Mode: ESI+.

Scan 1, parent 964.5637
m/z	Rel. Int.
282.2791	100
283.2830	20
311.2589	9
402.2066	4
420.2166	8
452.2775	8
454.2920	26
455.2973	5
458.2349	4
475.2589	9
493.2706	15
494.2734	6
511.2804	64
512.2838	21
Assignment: Not annotated. It comes off at 704 s.

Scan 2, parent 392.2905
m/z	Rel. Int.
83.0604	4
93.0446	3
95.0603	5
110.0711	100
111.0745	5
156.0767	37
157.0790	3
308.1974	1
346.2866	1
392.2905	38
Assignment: Likely formula C22H37N3O3 ([M+H]+, ion C22H38N3O3+). Likely class: Carboxylic acids and derivatives. It comes off at 705 s.
Peak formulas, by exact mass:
  83.0604 C4H7N2+
  95.0603 C5H7N2+
  110.0711 C5H8N3+
  156.0767 C6H10N3O2+
  392.2905 precursor

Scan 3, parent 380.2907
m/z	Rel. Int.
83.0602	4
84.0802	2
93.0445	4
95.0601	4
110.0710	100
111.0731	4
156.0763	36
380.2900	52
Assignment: Likely formula C21H37N3O3 ([M+H]+, ion C21H38N3O3+). It comes off at 713 s.
Peak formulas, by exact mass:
  110.0710 C5H8N3+
  156.0763 C6H10N3O2+
  380.2900 precursor

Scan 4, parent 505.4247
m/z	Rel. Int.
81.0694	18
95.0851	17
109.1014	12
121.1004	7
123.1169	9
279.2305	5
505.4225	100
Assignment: The ion is C32H57O4+. It comes off at 714 s.
Peak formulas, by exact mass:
  81.0694 C6H9+
  95.0851 C7H11+
  109.1014 C8H13+
  121.1004 C9H13+
  123.1169 C9H15+
  279.2305 C18H31O2+
  505.4225 precursor

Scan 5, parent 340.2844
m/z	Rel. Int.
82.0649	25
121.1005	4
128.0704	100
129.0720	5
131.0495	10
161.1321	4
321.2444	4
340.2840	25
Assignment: Formula only (level 4): C20H37NO3, [M+H]+. It comes off at 714 s.
Peak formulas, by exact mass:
  82.0649 C5H8N+
  121.1005 C9H13+
  128.0704 C6H10NO2+
  131.0495 C9H7O+
  340.2840 precursor

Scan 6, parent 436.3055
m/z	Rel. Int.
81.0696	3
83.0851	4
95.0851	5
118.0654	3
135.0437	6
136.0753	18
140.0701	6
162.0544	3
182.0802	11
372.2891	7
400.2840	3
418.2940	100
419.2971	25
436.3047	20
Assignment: The ion is C25H42NO5+. It comes off at 716 s.
Peak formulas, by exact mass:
  95.0851 C7H11+
  135.0437 C8H7O2+
  136.0753 C8H10NO+
  140.0701 C7H10NO2+
  182.0802 C9H12NO3+
  372.2891 C24H38NO2+ (loss of CH2O2 + H2O)
  418.2940 C25H40NO4+ (loss of H2O)
  436.3047 precursor

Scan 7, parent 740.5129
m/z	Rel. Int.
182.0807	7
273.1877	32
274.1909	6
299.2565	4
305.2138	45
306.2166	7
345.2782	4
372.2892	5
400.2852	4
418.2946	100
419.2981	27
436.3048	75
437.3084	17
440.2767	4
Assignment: Not annotated. It comes off at 722 s.

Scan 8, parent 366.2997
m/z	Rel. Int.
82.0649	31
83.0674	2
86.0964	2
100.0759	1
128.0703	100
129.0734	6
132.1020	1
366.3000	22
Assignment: Likely formula C22H39NO3 ([M+H]+, ion C22H40NO3+). It comes off at 745 s.
Peak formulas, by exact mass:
  82.0649 C5H8N+
  128.0703 C6H10NO2+
  366.3000 precursor

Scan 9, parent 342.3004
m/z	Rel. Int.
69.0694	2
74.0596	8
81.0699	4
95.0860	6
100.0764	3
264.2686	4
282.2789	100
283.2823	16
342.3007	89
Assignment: Likely formula C20H39NO3 ([M+H]+, ion C20H40NO3+). It comes off at 756 s.
Peak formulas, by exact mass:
  74.0596 C3H8NO+
  81.0699 C6H9+
  95.0860 C7H11+
  282.2789 C18H36NO+ (loss of C2H4O2)
  342.3007 precursor

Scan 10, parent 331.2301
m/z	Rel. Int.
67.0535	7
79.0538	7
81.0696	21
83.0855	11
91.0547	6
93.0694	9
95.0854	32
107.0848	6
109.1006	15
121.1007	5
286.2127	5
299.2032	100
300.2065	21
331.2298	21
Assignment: Level 4: C18H35O3S+. It comes off at 759 s.
Peak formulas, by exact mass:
  67.0535 C5H7+
  79.0538 C6H7+
  81.0696 C6H9+
  83.0855 C6H11+
  91.0547 C7H7+
  93.0694 C7H9+
  95.0854 C7H11+
  107.0848 C8H11+
  109.1006 C8H13+
  121.1007 C9H13+
  299.2032 C17H31O2S+ (loss of CH4O)
  331.2298 precursor

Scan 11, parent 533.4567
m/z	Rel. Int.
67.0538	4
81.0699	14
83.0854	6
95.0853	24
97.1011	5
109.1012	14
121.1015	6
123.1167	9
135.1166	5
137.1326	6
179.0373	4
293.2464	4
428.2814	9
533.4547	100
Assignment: Best ion formula, uncertain: C34H61O4+. It comes off at 762 s.
Peak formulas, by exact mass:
  67.0538 C5H7+
  81.0699 C6H9+
  83.0854 C6H11+
  95.0853 C7H11+
  97.1011 C7H13+
  109.1012 C8H13+
  121.1015 C9H13+
  123.1167 C9H15+
  135.1166 C10H15+
  137.1326 C10H17+
  293.2464 C19H33O2+
  533.4547 precursor

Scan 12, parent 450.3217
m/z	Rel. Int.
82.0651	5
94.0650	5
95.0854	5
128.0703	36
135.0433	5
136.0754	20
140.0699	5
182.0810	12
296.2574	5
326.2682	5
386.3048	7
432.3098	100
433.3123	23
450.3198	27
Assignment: The ion is C26H44NO5+. It comes off at 764 s.
Peak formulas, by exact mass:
  82.0651 C5H8N+
  94.0650 C6H8N+
  95.0854 C7H11+
  128.0703 C6H10NO2+
  135.0433 C8H7O2+
  136.0754 C8H10NO+
  140.0699 C7H10NO2+
  182.0810 C9H12NO3+
  296.2574 C18H34NO2+ (loss of C8H10O3)
  326.2682 C19H36NO3+ (loss of C7H8O2)
  386.3048 C25H40NO2+ (loss of CH2O2 + H2O)
  432.3098 C26H42NO4+ (loss of H2O)
  450.3198 precursor

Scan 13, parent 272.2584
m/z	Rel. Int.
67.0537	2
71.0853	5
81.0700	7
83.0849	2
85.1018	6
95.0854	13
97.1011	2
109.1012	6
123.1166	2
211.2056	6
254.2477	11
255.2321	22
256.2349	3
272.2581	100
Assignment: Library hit: Myristoyl Ethanolamide; C16H33NO2; [M+H]+; CCCCCCCCCCCCCC(=O)NCCO. The spectrum does not place double bonds or branches. It comes off at 779 s.
Peak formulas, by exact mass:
  67.0537 C5H7+
  71.0853 C5H11+
  81.0700 C6H9+ (loss of C10H25NO2)
  83.0849 C6H11+ (loss of C10H23NO2)
  85.1018 C6H13+ (loss of C10H21NO2)
  95.0854 C7H11+ (loss of C9H23NO2)
  97.1011 C7H13+ (loss of C9H21NO2)
  109.1012 C8H13+ (loss of C8H21NO2)
  123.1166 C9H15+ (loss of C7H19NO2)
  211.2056 C14H27O+ (loss of C2H7NO)
  254.2477 C16H32NO+ (loss of H2O)
  255.2321 C16H31O2+ (loss of NH3)
  272.2581 precursor

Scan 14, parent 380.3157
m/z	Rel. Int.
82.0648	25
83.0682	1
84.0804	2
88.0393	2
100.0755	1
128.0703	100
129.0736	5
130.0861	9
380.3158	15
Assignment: Likely formula C23H41NO3 ([M+H]+, ion C23H42NO3+). It comes off at 791 s.
Peak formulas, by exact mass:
  82.0648 C5H8N+
  128.0703 C6H10NO2+
  130.0861 C6H12NO2+
  380.3158 precursor

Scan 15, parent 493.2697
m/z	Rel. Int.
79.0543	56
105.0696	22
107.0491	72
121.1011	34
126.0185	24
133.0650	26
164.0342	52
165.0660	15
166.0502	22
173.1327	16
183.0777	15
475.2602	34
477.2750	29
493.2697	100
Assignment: Likely formula C29H36N2O5 ([M+H]+, ion C29H37N2O5+). It comes off at 793 s.
Peak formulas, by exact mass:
  79.0543 C6H7+
  105.0696 C8H9+
  107.0491 C7H7O+
  121.1011 C9H13+
  126.0185 C5H4NO3+
  133.0650 C9H9O+
  164.0342 C8H6NO3+
  165.0660 C8H9N2O2+
  166.0502 C8H8NO3+
  173.1327 C13H17+
  475.2602 C29H35N2O4+ (loss of H2O)
  493.2697 precursor

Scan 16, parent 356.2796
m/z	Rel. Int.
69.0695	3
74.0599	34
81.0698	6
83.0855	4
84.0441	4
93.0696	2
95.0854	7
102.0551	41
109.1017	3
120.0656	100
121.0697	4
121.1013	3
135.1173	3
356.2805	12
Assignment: FA 16:1 amide of threonine, C20H37NO4, [M+H]+ (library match). Could also be FA 16:1 amide of homoserine. It comes off at 806 s.
Peak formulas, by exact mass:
  69.0695 C5H9+
  74.0599 C3H8NO+
  81.0698 C6H9+
  83.0855 C6H11+
  84.0441 C4H6NO+
  93.0696 C7H9+
  95.0854 C7H11+
  102.0551 C4H8NO2+
  109.1017 C8H13+
  120.0656 C4H10NO3+
  121.1013 C9H13+
  135.1173 C10H15+
  356.2805 precursor

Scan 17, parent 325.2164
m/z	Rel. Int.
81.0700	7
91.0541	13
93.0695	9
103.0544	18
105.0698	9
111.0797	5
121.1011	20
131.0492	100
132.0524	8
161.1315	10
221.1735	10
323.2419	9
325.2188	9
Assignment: The ion is C22H29O2+. It comes off at 831 s.
Peak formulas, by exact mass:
  81.0700 C6H9+
  91.0541 C7H7+
  93.0695 C7H9+
  103.0544 C8H7+
  105.0698 C8H9+
  111.0797 C7H11O+
  121.1011 C9H13+
  131.0492 C9H7O+ (loss of C13H22O)
  161.1315 C12H17+ (loss of C10H12O2)
  325.2188 precursor

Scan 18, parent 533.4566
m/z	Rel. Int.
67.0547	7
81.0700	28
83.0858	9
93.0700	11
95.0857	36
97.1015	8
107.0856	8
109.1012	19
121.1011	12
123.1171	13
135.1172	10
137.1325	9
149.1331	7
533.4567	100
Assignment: Best ion formula, uncertain: C34H61O4+. It comes off at 833 s.
Peak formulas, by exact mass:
  67.0547 C5H7+
  81.0700 C6H9+
  83.0858 C6H11+
  93.0700 C7H9+
  95.0857 C7H11+
  97.1015 C7H13+
  107.0856 C8H11+
  109.1012 C8H13+
  121.1011 C9H13+
  123.1171 C9H15+
  135.1172 C10H15+
  137.1325 C10H17+
  149.1331 C11H17+
  533.4567 precursor

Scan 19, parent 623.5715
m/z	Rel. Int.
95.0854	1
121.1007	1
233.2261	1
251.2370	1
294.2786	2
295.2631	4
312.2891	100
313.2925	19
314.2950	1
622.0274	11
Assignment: The ion is C38H75N2O4+. It comes off at 855 s.
Peak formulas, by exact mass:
  295.2631 C19H35O2+
  312.2891 C19H38NO2+

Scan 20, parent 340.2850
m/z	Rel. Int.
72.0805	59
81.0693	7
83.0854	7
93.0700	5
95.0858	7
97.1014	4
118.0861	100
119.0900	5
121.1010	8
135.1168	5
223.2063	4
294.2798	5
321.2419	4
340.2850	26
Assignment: Likely formula C20H37NO3 ([M+H]+, ion C20H38NO3+). Likely class: Carboxylic acids and derivatives. It comes off at 866 s.
Peak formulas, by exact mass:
  72.0805 C4H10N+
  81.0693 C6H9+
  83.0854 C6H11+
  93.0700 C7H9+
  95.0858 C7H11+
  97.1014 C7H13+
  118.0861 C5H12NO2+
  121.1010 C9H13+
  135.1168 C10H15+
  223.2063 C15H27O+ (loss of C5H11NO2)
  294.2798 C19H36NO+ (loss of CH2O2)
  340.2850 precursor

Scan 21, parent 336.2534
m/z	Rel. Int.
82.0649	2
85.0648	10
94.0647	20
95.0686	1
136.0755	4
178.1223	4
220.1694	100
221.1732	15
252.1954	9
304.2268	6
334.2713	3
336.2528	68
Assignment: Likely formula C20H33NO3 ([M+H]+, ion C20H34NO3+). It comes off at 874 s.
Peak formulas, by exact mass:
  85.0648 C5H9O+
  94.0647 C6H8N+
  136.0755 C8H10NO+
  178.1223 C11H16NO+ (loss of C9H18O2)
  220.1694 C14H22NO+ (loss of C6H12O2)
  252.1954 C15H26NO2+ (loss of C5H8O)
  304.2268 C19H30NO2+ (loss of CH4O)
  336.2528 precursor

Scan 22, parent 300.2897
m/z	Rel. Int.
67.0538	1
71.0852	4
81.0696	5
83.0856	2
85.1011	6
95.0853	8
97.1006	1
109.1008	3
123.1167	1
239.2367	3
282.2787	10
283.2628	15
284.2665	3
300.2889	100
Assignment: Formula C18H37NO2, ion [M+H]+. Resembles Palmitoylethanolamide (CCCCCCCCCCCCCCCC(=O)NCCO) but not peak for peak; possibly an isomer. Lipid shorthand: NAE 16:0. Chain, branch and double-bond positions are not determined. It comes off at 879 s.
Peak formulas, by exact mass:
  71.0852 C5H11+
  85.1011 C6H13+
  97.1006 C7H13+
  282.2787 C18H36NO+ (loss of H2O)
  283.2628 C18H35O2+ (loss of NH3)
  300.2889 precursor

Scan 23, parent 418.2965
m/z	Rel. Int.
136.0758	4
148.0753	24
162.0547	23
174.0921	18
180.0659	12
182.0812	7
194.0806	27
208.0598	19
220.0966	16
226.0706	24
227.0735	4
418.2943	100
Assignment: Unassigned. It comes off at 891 s.

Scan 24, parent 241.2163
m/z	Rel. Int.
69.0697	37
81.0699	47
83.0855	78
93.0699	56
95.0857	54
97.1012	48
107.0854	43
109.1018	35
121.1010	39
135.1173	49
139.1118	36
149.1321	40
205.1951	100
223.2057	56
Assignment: Level 3: related to FA 14:1, with +CH2 (+14.0157 Da). Ion C15H29O2+, neutral C15H28O2. Suggests one more CH2 (methylated form or homolog). The scaffold is a hypothesis. It comes off at 894 s.
Peak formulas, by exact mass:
  69.0697 C5H9+ (loss of C10H20O2)
  81.0699 C6H9+ (loss of C9H20O2)
  83.0855 C6H11+ (loss of C9H18O2)
  93.0699 C7H9+ (loss of C8H20O2)
  95.0857 C7H11+ (loss of C8H18O2)
  97.1012 C7H13+ (loss of C8H16O2)
  107.0854 C8H11+ (loss of C7H18O2)
  109.1018 C8H13+ (loss of C7H16O2)
  121.1010 C9H13+ (loss of C6H16O2)
  139.1118 C9H15O+ (loss of C6H14O)
  205.1951 C15H25+ (loss of 2 H2O)
  223.2057 C15H27O+ (loss of H2O)

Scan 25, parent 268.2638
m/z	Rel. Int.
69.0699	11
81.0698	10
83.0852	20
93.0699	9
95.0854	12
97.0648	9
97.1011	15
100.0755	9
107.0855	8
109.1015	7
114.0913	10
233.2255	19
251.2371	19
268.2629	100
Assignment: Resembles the [M+H]+ spectrum of FA 18:1 amide (m/z 282.2791); the precursor differs by -CH2. Formula C17H33NO, [M+H]+. Reads as one CH2 fewer (demethylated form or lower homolog). The link is tentative. It comes off at 900 s.
Peak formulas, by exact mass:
  69.0699 C5H9+ (loss of C12H25NO)
  81.0698 C6H9+ (loss of C11H25NO)
  83.0852 C6H11+ (loss of C11H23NO)
  93.0699 C7H9+ (loss of C10H25NO)
  95.0854 C7H11+ (loss of C10H23NO)
  97.0648 C6H9O+ (loss of C11H25N)
  97.1011 C7H13+ (loss of C10H21NO)
  100.0755 C5H10NO+ (loss of C12H24)
  107.0855 C8H11+ (loss of C9H23NO)
  109.1015 C8H13+ (loss of C9H21NO)
  114.0913 C6H12NO+ (loss of C11H22)
  233.2255 C17H29+ (loss of H2O + NH3)
  251.2371 C17H31O+ (loss of NH3)
  268.2629 precursor

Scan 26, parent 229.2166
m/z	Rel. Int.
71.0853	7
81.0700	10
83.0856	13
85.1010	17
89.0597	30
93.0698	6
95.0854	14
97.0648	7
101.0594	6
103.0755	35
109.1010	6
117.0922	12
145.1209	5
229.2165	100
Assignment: Likely formula C14H28O2 ([M+H]+, ion C14H29O2+). It comes off at 915 s.
Peak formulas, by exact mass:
  71.0853 C5H11+ (loss of C9H18O2)
  81.0700 C6H9+ (loss of C8H20O2)
  83.0856 C6H11+ (loss of C8H18O2)
  85.1010 C6H13+ (loss of C8H16O2)
  93.0698 C7H9+ (loss of C7H20O2)
  95.0854 C7H11+ (loss of C7H18O2)
  97.0648 C6H9O+ (loss of C8H20O)
  101.0594 C5H9O2+ (loss of C9H20)
  103.0755 C5H11O2+ (loss of C9H18)
  109.1010 C8H13+ (loss of C6H16O2)
  229.2165 precursor
Structure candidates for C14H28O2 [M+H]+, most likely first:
  Ethyl dodecanoate, CCCCCCCCCCCC(=O)OCC 0.08
  Myristic acid, CCCCCCCCCCCCCC(=O)O 0.07
  something else 0.85

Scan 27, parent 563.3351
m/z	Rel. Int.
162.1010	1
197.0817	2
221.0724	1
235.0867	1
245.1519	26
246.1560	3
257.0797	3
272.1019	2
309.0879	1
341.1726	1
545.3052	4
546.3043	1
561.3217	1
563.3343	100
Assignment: Likely formula C33H48O6 ([M+Na]+, ion C33H48NaO6+). It comes off at 918 s.
Peak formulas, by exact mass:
  197.0817 C10H13O4+
  245.1519 C14H22NaO2+
  257.0797 C15H13O4+
  341.1726 C19H26NaO4+
  563.3343 precursor
Structure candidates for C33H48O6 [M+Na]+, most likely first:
  Leptomycin, CCC(C=CC1OC(=O)C=CC1C)=CC(C)CC=CC(C)=CC(C)C(=O)C(C)C(O)C(C)CC(C)=CC(=O)O 0.25
  something else 0.75

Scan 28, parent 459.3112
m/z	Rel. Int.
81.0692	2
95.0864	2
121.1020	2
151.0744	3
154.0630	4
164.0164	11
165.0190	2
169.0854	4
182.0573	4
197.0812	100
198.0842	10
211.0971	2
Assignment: Unknown. It comes off at 918 s.

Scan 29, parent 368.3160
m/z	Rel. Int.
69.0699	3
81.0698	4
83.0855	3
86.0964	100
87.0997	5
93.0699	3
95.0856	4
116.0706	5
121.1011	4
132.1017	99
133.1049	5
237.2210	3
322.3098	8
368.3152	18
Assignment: The ion is C22H42NO3+. Likely class: Carboxylic acids and derivatives. It comes off at 937 s.
Peak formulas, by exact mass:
  81.0698 C6H9+
  86.0964 C5H12N+
  95.0856 C7H11+
  116.0706 C5H10NO2+
  132.1017 C6H14NO2+
  322.3098 C21H40NO+ (loss of CH2O2)
  368.3152 precursor

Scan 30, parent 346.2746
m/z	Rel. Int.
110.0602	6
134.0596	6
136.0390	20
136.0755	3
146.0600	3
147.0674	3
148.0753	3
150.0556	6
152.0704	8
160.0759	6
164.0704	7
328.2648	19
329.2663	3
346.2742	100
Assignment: Likely formula C22H35NO2 ([M+H]+, ion C22H36NO2+). It comes off at 937 s.
Peak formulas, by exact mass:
  110.0602 C6H8NO+
  134.0596 C8H8NO+
  136.0390 C7H6NO2+
  136.0755 C8H10NO+
  146.0600 C9H8NO+
  147.0674 C9H9NO+•
  148.0753 C9H10NO+ (loss of C13H26O)
  150.0556 C8H8NO2+ (loss of C14H28)
  152.0704 C8H10NO2+ (loss of C14H26)
  160.0759 C10H10NO+ (loss of C12H26O)
  164.0704 C9H10NO2+ (loss of C13H26)
  328.2648 C22H34NO+ (loss of H2O)
  346.2742 precursor

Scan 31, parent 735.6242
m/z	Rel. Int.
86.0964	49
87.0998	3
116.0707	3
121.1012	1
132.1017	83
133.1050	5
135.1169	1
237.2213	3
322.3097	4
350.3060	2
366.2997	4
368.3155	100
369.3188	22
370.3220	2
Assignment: The ion is C44H83N2O6+. It comes off at 940 s.
Peak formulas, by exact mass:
  86.0964 C5H12N+
  132.1017 C6H14NO2+
  368.3155 C22H42NO3+

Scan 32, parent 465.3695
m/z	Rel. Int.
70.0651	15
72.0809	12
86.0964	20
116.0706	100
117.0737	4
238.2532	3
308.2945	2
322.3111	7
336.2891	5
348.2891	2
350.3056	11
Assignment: Likely formula C27H48N2O4 ([M+H]+, ion C27H49N2O4+). It comes off at 940 s.
Peak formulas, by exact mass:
  70.0651 C4H8N+
  72.0809 C4H10N+
  86.0964 C5H12N+
  116.0706 C5H10NO2+
  322.3111 C21H40NO+ (loss of C6H9NO3)
  336.2891 C21H38NO2+ (loss of C6H11NO2)
  350.3056 C22H40NO2+ (loss of C5H9NO2)

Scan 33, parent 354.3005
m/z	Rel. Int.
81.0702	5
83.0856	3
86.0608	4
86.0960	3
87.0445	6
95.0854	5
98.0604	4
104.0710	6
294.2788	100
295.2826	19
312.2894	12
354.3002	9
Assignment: The ion is C21H40NO3+. It comes off at 941 s.
Peak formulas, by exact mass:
  81.0702 C6H9+
  87.0445 C4H7O2+
  95.0854 C7H11+
  104.0710 C4H10NO2+
  294.2788 C19H36NO+ (loss of C2H4O2)
  312.2894 C19H38NO2+ (loss of C2H2O)
  354.3002 precursor

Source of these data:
Organism or sample type: Pseudoalteromonas
Acquired on: impact II
Study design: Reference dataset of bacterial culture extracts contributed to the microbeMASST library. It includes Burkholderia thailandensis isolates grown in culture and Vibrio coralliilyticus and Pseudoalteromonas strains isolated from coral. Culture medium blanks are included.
Material: bacterial culture from coral isolate
Extract: fresh (wet) material
